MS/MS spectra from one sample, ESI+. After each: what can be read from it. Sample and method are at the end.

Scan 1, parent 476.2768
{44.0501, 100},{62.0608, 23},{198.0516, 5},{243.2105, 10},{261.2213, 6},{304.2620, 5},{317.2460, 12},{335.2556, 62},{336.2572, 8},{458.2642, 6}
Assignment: Fragments are those of a lysophosphatidylethanolamine. Mass fits LPE 18:3, C23H42NO7P, as [M+H]+. Double-bond position and branching are not determined.
Peaks: m/z 44.0501 C2H6N+; m/z 62.0608 C2H8NO+; m/z 198.0516 C5H13NO5P+; m/z 243.2105 C18H27+; m/z 261.2213 C18H29O+; m/z 304.2620 C20H34NO+; m/z 317.2460 C21H33O2+; m/z 458.2642 C23H41NO6P+ loss of H2O

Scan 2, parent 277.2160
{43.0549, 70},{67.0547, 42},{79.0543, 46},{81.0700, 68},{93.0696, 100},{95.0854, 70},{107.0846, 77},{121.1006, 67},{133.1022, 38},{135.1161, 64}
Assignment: Composition C18H29O2+; not identified further. (p = 1.00).
Peaks: m/z 43.0549 C3H7+; m/z 67.0547 C5H7+; m/z 79.0543 C6H7+; m/z 81.0700 C6H9+; m/z 93.0696 C7H9+; m/z 95.0854 C7H11+; m/z 107.0846 C8H11+; m/z 121.1006 C9H13+; m/z 135.1161 C10H15+

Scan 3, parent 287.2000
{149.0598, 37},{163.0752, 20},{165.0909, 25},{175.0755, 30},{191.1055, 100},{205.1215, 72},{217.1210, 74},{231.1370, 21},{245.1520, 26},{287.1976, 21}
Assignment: Composition C19H27O2+; not identified further. (p = 0.99).
Peaks: m/z 149.0598 C9H9O2+; m/z 163.0752 C10H11O2+; m/z 165.0909 C10H13O2+; m/z 175.0755 C11H11O2+; m/z 191.1055 C12H15O2+ loss of C7H12; m/z 205.1215 C13H17O2+ loss of C6H10; m/z 217.1210 C14H17O2+ loss of C5H10; m/z 231.1370 C15H19O2+ loss of C4H8; m/z 245.1520 C16H21O2+ loss of C3H6; m/z 287.1976 C19H27O2+ (precursor)

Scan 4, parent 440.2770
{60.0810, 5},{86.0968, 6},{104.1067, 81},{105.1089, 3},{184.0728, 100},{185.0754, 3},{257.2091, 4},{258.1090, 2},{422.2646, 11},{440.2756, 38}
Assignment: Level 3: LPC 12:0 | C20H42NO7P | [M+H]+. Branching and the place of the chain on the backbone are not determined.
Peaks: m/z 60.0810 C3H10N+; m/z 86.0968 C5H12N+; m/z 104.1067 C5H14NO+; m/z 184.0728 C5H15NO4P+; m/z 422.2646 C20H41NO6P+ loss of H2O; m/z 440.2756 C20H43NO7P+ (precursor)

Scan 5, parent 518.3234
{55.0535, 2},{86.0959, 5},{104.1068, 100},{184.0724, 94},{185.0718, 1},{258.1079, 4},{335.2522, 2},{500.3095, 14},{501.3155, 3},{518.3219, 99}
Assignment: Lipid: LPC 18:3 (C26H48NO7P, [M+H]+).
Peaks: m/z 86.0959 C5H12N+; m/z 104.1068 C5H14NO+; m/z 184.0724 C5H15NO4P+; m/z 518.3219 C26H49NO7P+ (precursor)

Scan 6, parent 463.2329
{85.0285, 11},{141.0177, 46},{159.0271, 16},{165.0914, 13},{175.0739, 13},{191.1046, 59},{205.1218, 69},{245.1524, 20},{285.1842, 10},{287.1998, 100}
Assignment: Composition C25H35O8+; not identified further. (p = 0.98).
Peaks: m/z 85.0285 C4H5O2+; m/z 141.0177 C6H5O4+; m/z 165.0914 C10H13O2+; m/z 205.1218 C13H17O2+; m/z 245.1524 C16H21O2+; m/z 285.1842 C19H25O2+; m/z 287.1998 C19H27O2+

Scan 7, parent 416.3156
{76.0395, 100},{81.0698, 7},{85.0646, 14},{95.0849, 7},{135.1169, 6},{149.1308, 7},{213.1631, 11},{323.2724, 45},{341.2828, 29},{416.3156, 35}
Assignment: Composition C26H42NO3+; not identified further. Likely class: Steroids and steroid derivatives. (p = 1.00).
Peaks: m/z 76.0395 C2H6NO2+; m/z 81.0698 C6H9+; m/z 85.0646 C5H9O+; m/z 95.0849 C7H11+; m/z 135.1169 C10H15+; m/z 213.1631 C16H21+; m/z 323.2724 C24H35+ loss of C2H7NO3; m/z 341.2828 C24H37O+ loss of C2H5NO2; m/z 416.3156 C26H42NO3+ (precursor)

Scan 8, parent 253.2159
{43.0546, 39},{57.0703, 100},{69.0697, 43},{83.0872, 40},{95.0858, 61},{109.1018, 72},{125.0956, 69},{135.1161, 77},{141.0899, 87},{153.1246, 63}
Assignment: Composition C16H29O2+; not identified further. (p = 1.00).
Peaks: m/z 43.0546 C3H7+; m/z 57.0703 C4H9+; m/z 69.0697 C5H9+; m/z 95.0858 C7H11+; m/z 109.1018 C8H13+; m/z 125.0956 C8H13O+; m/z 135.1161 C10H15+; m/z 141.0899 C8H13O2+

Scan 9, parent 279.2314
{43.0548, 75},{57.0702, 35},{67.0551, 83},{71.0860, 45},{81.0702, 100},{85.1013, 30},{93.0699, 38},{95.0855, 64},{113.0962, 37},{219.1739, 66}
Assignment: Composition C18H31O2+; not identified further. (p = 1.00).
Peaks: m/z 43.0548 C3H7+; m/z 57.0702 C4H9+; m/z 71.0860 C5H11+; m/z 81.0702 C6H9+; m/z 85.1013 C6H13+; m/z 93.0699 C7H9+; m/z 95.0855 C7H11+; m/z 113.0962 C7H13O+; m/z 219.1739 C15H23O+ loss of C3H8O

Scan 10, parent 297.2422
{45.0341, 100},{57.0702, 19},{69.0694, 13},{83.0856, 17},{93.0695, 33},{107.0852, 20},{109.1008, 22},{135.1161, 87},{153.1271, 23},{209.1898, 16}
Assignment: Composition C18H33O3+; not identified further. (p = 0.99).
Peaks: m/z 45.0341 C2H5O+; m/z 57.0702 C4H9+; m/z 69.0694 C5H9+; m/z 83.0856 C6H11+; m/z 93.0695 C7H9+; m/z 107.0852 C8H11+; m/z 109.1008 C8H13+; m/z 135.1161 C10H15+; m/z 153.1271 C10H17O+; m/z 209.1898 C14H25O+ loss of C4H8O2

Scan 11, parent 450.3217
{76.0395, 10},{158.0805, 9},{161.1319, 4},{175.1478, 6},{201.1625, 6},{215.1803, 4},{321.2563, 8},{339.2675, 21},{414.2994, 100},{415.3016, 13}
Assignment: Level 2: Glycoursodeoxycholic acid | C26H43NO5 | [M+H]+ | C1CC(C(C)CCC(=O)NCC(=O)O)C2(C)CCC3C(C(O)CC4CC(O)CCC43C)C12 Ambiguous: glycodeoxycholic acid (CC(CCC(=O)NCC(=O)O)C1CCC2C3CCC4CC(O)CCC4(C)C3CC(O)C12C) fits too. (Lipids and lipid-like molecules > Steroids and steroid derivatives).
Peaks: m/z 76.0395 C2H6NO2+; m/z 158.0805 C7H12NO3+; m/z 161.1319 C12H17+; m/z 175.1478 C13H19+; m/z 201.1625 C15H21+; m/z 321.2563 C24H33+; m/z 339.2675 C24H35O+; m/z 414.2994 C26H40NO3+ loss of 2 H2O

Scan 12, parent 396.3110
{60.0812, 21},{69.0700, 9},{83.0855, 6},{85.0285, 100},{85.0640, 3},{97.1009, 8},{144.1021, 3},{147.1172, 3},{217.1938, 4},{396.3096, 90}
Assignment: acylcarnitine; CAR 16:2; C23H41NO4; [M+H]+.
Peaks: m/z 60.0812 C3H10N+; m/z 69.0700 C5H9+; m/z 83.0855 C6H11+; m/z 85.0285 C4H5O2+; m/z 97.1009 C7H13+; m/z 217.1938 C16H25+; m/z 396.3096 C23H42NO4+ (precursor)

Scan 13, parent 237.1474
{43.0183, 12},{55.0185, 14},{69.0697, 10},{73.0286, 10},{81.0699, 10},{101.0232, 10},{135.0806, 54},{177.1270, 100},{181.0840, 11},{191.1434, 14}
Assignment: Composition C14H21O3+; not identified further. (p = 0.95).
Peaks: m/z 43.0183 C2H3O+; m/z 55.0185 C3H3O+; m/z 69.0697 C5H9+; m/z 73.0286 C3H5O2+; m/z 81.0699 C6H9+; m/z 101.0232 C4H5O3+; m/z 135.0806 C9H11O+; m/z 177.1270 C12H17O+ loss of C2H4O2; m/z 191.1434 C13H19O+ loss of CH2O2

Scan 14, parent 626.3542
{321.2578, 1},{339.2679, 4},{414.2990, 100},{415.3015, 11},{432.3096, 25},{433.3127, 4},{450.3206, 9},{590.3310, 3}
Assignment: Likely formula C32H51NO11 ([M+H]+, ion C32H52NO11+). (p = 0.96).
Peaks: m/z 339.2679 C24H35O+; m/z 414.2990 C26H40NO3+; m/z 432.3096 C26H42NO4+; m/z 450.3206 C26H44NO5+
Candidates for C32H51NO11 [M+H]+, with the chance of each: CC(CCC(=O)NCC(=O)O)C1CCC2C3CCC4CC(OC5OC(C(=O)O)C(O)C(O)C5O)CCC4(C)C3CC(O)C12C (in silico): 0.17; Glycochenodeoxycholic acid 3-glucuronide, CC(CCC(=O)NCC(=O)O)C1CCC2C3C(O)CC4CC(OC5OC(C(=O)O)C(O)C(O)C5O)CCC4(C)C3CCC12C: 0.15; not listed: 0.68

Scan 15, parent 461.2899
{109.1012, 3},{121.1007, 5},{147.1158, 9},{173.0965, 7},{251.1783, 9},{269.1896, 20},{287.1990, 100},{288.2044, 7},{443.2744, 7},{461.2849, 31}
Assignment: Likely formula C27H40O6 ([M+H]+, ion C27H41O6+). Likely class: Steroids and steroid derivatives. (p = 0.94).
Peaks: m/z 121.1007 C9H13+; m/z 147.1158 C11H15+; m/z 173.0965 C12H13O+; m/z 251.1783 C19H23+; m/z 269.1896 C19H25O+; m/z 287.1990 C19H27O2+; m/z 461.2849 C27H41O6+ (precursor)

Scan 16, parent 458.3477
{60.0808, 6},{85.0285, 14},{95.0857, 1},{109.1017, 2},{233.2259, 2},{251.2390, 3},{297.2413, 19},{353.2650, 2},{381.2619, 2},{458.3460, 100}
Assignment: CAR 18:1;O2, C25H47NO6, [M+H]+; acylcarnitine by its class-specific fragments. The places of the oxygens and of any double bond are not determined.
Peaks: m/z 60.0808 C3H10N+; m/z 85.0285 C4H5O2+; m/z 95.0857 C7H11+; m/z 109.1017 C8H13+; m/z 233.2259 C17H29+; m/z 297.2413 C18H33O3+; m/z 381.2619 C22H37O5+ loss of C3H11NO; m/z 458.3460 C25H48NO6+ (precursor)

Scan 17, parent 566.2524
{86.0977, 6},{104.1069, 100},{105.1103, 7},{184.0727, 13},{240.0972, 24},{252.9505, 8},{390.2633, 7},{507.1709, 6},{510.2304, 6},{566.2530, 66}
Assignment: Unassigned.

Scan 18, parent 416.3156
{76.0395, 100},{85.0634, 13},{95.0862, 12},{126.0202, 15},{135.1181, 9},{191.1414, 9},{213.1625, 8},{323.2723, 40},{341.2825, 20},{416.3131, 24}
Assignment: Composition C26H42NO3+; not identified further. Likely class: Steroids and steroid derivatives. (p = 1.00).
Peaks: m/z 76.0395 C2H6NO2+; m/z 95.0862 C7H11+; m/z 213.1625 C16H21+; m/z 323.2723 C24H35+ loss of C2H7NO3; m/z 341.2825 C24H37O+ loss of C2H5NO2; m/z 416.3131 C26H42NO3+ (precursor)

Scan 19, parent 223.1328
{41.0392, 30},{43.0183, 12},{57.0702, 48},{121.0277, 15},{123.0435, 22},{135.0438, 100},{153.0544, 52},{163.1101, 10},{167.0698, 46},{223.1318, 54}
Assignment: Composition C13H19O3+; not identified further. (p = 0.99).
Peaks: m/z 41.0392 C3H5+; m/z 43.0183 C2H3O+; m/z 57.0702 C4H9+; m/z 121.0277 C7H5O2+; m/z 123.0435 C7H7O2+; m/z 135.0438 C8H7O2+ loss of C5H12O; m/z 153.0544 C8H9O3+ loss of C5H10; m/z 167.0698 C9H11O3+ loss of C4H8; m/z 223.1318 C13H19O3+ (precursor)

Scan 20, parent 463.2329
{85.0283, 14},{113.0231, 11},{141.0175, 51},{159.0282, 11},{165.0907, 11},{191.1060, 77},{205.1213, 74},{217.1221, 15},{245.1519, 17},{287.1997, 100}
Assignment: Composition C25H35O8+; not identified further. (p = 0.98).
Peaks: m/z 85.0283 C4H5O2+; m/z 113.0231 C5H5O3+; m/z 141.0175 C6H5O4+; m/z 159.0282 C6H7O5+; m/z 165.0907 C10H13O2+; m/z 191.1060 C12H15O2+; m/z 205.1213 C13H17O2+; m/z 217.1221 C14H17O2+; m/z 287.1997 C19H27O2+

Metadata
Organism or sample type: Homo sapiens
Mass spectrometer: 6545 Q-TOF LC/MS
Study: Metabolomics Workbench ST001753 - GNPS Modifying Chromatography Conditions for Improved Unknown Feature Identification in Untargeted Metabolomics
Tags: GNPS
